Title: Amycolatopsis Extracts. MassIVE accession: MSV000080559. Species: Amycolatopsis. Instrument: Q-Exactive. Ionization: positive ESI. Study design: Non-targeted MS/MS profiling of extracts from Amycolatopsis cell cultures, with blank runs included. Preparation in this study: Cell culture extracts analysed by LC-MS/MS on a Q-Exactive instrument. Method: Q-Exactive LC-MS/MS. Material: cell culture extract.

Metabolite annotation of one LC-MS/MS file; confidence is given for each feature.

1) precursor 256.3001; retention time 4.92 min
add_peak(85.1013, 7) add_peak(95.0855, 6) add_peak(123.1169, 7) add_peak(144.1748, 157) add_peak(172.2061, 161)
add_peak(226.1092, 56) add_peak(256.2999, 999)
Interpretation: The ion is C17H38N+.

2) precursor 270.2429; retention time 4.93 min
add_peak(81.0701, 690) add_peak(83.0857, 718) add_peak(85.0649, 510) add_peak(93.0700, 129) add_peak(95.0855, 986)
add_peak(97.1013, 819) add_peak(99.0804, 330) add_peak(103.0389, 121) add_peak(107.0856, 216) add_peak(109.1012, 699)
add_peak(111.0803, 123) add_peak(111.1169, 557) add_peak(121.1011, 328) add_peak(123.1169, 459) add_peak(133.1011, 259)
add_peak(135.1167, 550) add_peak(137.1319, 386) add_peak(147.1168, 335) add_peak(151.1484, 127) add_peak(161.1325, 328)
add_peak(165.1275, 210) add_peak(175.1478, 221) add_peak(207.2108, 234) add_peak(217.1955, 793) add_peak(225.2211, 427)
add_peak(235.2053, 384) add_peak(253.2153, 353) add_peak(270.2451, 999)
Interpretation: Main product ions: 217.1955 C16H25+, 97.1013 C7H13+, 95.0855 C7H11+, 83.0857 C6H11+. The ion is C16H32NO2+.

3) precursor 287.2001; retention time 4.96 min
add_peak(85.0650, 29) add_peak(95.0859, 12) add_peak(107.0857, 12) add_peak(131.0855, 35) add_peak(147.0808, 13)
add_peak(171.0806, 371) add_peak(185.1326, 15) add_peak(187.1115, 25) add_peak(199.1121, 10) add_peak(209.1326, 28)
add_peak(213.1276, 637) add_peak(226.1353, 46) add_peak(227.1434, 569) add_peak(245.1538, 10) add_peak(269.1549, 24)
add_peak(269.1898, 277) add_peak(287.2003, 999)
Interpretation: The ion is C19H27O2+. Class: Prenol lipids.

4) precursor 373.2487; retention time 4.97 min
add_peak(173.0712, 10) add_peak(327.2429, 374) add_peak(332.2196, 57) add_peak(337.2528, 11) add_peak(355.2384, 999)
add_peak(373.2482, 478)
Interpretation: Main product ions: 355.2384 C22H31N2O2+, 327.2429 C21H31N2O+. Ion C22H33N2O3+, likely [M+H]+ of C22H32N2O3; structure open.

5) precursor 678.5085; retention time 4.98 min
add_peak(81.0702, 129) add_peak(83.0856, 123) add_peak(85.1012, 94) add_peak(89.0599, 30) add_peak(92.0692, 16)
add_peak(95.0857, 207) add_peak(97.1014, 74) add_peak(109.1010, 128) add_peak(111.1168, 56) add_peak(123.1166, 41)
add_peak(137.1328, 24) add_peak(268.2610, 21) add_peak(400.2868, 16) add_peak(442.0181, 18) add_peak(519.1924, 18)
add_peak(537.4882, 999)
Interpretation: [M+H]+ of PE 31:0, C36H72NO8P (rule-based lipid annotation).

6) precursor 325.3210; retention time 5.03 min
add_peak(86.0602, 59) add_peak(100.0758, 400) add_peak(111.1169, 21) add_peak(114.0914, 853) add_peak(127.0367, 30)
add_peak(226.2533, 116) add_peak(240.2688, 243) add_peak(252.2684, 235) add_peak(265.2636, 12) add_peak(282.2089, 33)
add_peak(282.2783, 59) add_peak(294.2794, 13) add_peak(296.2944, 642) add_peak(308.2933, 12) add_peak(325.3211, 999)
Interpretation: Peaks explained: 296.2944 C19H38NO+, 240.2688 C16H34N+, 114.0914 C6H12NO+, 100.0758 C5H10NO+. The ion is C20H41N2O+.

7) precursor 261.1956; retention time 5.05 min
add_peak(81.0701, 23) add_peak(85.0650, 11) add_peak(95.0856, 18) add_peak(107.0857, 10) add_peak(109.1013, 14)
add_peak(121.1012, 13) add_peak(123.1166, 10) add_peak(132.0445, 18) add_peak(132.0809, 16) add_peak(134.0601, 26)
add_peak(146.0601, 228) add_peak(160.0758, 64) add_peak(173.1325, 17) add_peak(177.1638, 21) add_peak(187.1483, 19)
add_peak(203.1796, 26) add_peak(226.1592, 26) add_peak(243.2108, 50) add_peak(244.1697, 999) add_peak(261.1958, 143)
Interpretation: The ion is C16H25N2O+.

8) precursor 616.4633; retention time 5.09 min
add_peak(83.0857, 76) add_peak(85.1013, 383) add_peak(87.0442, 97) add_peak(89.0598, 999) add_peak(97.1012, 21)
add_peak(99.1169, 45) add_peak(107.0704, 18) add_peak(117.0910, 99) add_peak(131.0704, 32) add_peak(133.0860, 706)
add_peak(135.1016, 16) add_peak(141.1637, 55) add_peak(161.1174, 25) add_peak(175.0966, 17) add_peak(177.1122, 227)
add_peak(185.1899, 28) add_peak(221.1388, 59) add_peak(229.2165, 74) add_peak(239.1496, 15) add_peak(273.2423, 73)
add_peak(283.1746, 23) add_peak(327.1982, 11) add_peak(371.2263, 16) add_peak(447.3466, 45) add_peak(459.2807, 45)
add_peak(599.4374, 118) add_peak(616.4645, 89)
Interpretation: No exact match. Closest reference: Polidocanol, CCCCCCCCCCCCOCCOCCOCCOCCOCCOCCOCCOCCOCCO ([M+NH4]+ 600.4681), shifted by +15.9949 (+O). Ion C30H66NO11+, neutral C30H62O11. Suggests an extra oxygen (hydroxylated or oxidized form). The link is tentative.
